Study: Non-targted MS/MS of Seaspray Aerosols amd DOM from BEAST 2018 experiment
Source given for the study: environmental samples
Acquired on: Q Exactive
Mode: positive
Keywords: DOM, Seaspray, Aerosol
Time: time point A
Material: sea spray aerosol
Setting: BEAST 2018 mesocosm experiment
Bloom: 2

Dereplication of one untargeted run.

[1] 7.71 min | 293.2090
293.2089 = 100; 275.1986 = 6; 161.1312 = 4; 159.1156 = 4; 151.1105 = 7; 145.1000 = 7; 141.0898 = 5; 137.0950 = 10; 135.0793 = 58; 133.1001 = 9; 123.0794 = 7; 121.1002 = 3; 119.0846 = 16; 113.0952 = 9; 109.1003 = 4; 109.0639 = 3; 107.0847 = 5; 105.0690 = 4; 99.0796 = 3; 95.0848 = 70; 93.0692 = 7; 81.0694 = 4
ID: Ion formula C18H29O3+; adduct and structure open. Confidence 1.00.
Fragment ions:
  293.2089 = C18H29O3+ precursor
  275.1986 = C18H27O2+ (H2O lost)
  161.1312 = C12H17+
  159.1156 = C12H15+
  151.1105 = C10H15O+
  145.1000 = C11H13+
  141.0898 = C8H13O2+
  137.0950 = C9H13O+
  135.0793 = C9H11O+
  133.1001 = C10H13+
  123.0794 = C8H11O+
  121.1002 = C9H13+
  119.0846 = C9H11+
  113.0952 = C7H13O+
  109.1003 = C8H13+
  109.0639 = C7H9O+
  107.0847 = C8H11+
  105.0690 = C8H9+
  99.0796 = C6H11O+
  95.0848 = C7H11+
  93.0692 = C7H9+
  81.0694 = C6H9+

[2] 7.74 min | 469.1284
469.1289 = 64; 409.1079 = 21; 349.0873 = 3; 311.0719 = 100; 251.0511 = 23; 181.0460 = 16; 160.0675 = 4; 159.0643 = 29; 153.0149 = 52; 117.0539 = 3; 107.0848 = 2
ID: Ion C19H26NaO12+, likely [M+Na]+ of C19H26O12; structure open. Likely class: Carboxylic acids and derivatives. Confidence 0.99.
Fragment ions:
  469.1289 = C19H26NaO12+ precursor
  409.1079 = C17H22NaO10+ (C2H4O2 lost)
  311.0719 = C12H16NaO8+
  251.0511 = C10H12NaO6+
  181.0460 = C7H10NaO4+
  159.0643 = C7H11O4+
  153.0149 = C5H6NaO4+

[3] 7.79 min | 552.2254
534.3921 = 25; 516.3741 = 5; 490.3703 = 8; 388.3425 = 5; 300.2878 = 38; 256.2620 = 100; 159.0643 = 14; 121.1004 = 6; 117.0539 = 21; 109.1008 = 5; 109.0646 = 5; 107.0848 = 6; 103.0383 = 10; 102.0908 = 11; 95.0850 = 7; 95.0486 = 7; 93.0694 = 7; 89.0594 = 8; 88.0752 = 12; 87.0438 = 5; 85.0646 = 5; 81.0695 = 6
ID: Level 4: C23H38NO14+.
Fragment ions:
  256.2620 = C16H34NO+
  159.0643 = C7H11O4+
  121.1004 = C9H13+
  117.0539 = C5H9O3+
  109.1008 = C8H13+
  109.0646 = C7H9O+
  107.0848 = C8H11+
  103.0383 = C4H7O3+
  95.0850 = C7H11+
  95.0486 = C6H7O+
  93.0694 = C7H9+
  89.0594 = C4H9O2+
  87.0438 = C4H7O2+
  85.0646 = C5H9O+
  81.0695 = C6H9+

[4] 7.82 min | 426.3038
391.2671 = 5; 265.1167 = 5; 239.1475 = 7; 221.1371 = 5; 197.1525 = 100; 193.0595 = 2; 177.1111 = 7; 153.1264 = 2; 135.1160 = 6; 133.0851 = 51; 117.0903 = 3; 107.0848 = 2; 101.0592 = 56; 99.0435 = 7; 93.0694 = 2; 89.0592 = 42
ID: Ion C20H44NO8+, likely [M+NH4]+ of C20H40O8; structure open. Confidence 0.98.
Fragment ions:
  391.2671 = C20H39O7+ (H2O + NH3 lost)
  239.1475 = C10H23O6+
  221.1371 = C10H21O5+
  197.1525 = C12H21O2+
  177.1111 = C8H17O4+
  135.1160 = C10H15+
  133.0851 = C6H13O3+
  101.0592 = C5H9O2+
  99.0435 = C5H7O2+
  89.0592 = C4H9O2+

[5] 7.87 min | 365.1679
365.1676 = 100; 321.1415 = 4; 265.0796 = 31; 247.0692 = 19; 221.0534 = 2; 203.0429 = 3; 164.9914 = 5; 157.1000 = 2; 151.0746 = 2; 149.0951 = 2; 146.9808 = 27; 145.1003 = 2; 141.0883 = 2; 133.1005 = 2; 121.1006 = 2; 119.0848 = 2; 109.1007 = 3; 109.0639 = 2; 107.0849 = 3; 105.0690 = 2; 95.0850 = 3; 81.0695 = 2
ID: Ion C14H31NaO7P+, likely [M+Na]+ of C14H31O7P; structure open. Confidence 0.98.
Possible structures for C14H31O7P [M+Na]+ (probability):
  bis(2-butoxyethyl) 2-hydroxyethyl phosphate, CCCCOCCOP(=O)(OCCO)OCCOCCCC, p=47%
  none of these, p=53%
Fragment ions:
  365.1676 = C14H31NaO7P+ precursor
  321.1415 = C12H27NaO6P+ (C2H4O lost)
  265.0796 = C8H19NaO6P+
  247.0692 = C8H17NaO5P+
  221.0534 = C6H15NaO5P+
  203.0429 = C6H13NaO4P+
  164.9914 = C2H7NaO5P+
  157.1000 = C12H13+
  151.0746 = C9H11O2+
  149.0951 = C10H13O+
  146.9808 = C2H5NaO4P+
  145.1003 = C11H13+
  141.0883 = C6H14NaO2+
  133.1005 = C10H13+
  121.1006 = C9H13+
  119.0848 = C9H11+
  109.1007 = C8H13+
  109.0639 = C7H9O+
  107.0849 = C8H11+
  105.0690 = C8H9+
  95.0850 = C7H11+
  81.0695 = C6H9+

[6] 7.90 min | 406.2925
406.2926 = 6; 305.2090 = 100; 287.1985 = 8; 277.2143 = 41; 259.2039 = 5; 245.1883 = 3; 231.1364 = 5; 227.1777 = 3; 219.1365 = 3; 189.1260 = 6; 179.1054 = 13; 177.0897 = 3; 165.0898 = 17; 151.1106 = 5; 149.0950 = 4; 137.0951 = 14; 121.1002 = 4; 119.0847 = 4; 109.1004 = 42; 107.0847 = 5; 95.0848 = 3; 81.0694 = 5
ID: Ion formula C24H40NO4+; adduct and structure open. Confidence 0.94.
Fragment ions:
  406.2926 = C24H40NO4+ precursor
  305.2090 = C19H29O3+
  287.1985 = C19H27O2+
  277.2143 = C18H29O2+
  259.2039 = C18H27O+
  231.1364 = C15H19O2+
  189.1260 = C13H17O+
  179.1054 = C11H15O2+
  165.0898 = C10H13O2+
  151.1106 = C10H15O+
  137.0951 = C9H13O+
  109.1004 = C8H13+
  107.0847 = C8H11+
  81.0694 = C6H9+

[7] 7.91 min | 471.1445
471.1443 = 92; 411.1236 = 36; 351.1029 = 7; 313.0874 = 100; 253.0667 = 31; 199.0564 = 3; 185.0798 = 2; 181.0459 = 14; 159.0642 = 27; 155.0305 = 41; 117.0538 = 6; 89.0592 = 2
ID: Ion C19H28NaO12+, likely [M+Na]+ of C19H28O12; structure open. Confidence 0.99.
Fragment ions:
  471.1443 = C19H28NaO12+ precursor
  411.1236 = C17H24NaO10+ (C2H4O2 lost)
  351.1029 = C15H20NaO8+
  313.0874 = C12H18NaO8+
  253.0667 = C10H14NaO6+
  181.0459 = C7H10NaO4+
  159.0642 = C7H11O4+
  155.0305 = C5H8NaO4+
  117.0538 = C5H9O3+

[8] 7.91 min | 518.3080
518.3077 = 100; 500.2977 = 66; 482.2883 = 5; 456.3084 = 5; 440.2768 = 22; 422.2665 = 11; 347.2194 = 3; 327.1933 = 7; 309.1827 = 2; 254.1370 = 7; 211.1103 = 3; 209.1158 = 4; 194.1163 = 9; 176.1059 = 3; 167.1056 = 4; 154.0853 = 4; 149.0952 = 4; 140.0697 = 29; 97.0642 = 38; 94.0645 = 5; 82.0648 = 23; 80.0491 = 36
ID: Ion formula C29H44NO7+; adduct and structure open. Confidence 0.98.
Fragment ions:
  518.3077 = C29H44NO7+ precursor
  500.2977 = C29H42NO6+ (H2O lost)
  482.2883 = C29H40NO5+ (2 H2O lost)
  456.3084 = C28H42NO4+ (CH2O3 lost)
  440.2768 = C27H38NO4+ (C2H6O3 lost)
  422.2665 = C27H36NO3+ (C2H8O4 lost)
  347.2194 = C21H31O4+
  327.1933 = C21H27O3+
  254.1370 = C13H20NO4+
  211.1103 = C15H15O+
  209.1158 = C12H17O3+
  194.1163 = C11H16NO2+
  176.1059 = C11H14NO+
  167.1056 = C10H15O2+
  154.0853 = C8H12NO2+
  149.0952 = C10H13O+
  140.0697 = C7H10NO2+
  97.0642 = C6H9O+
  94.0645 = C6H8N+
  82.0648 = C5H8N+
  80.0491 = C5H6N+
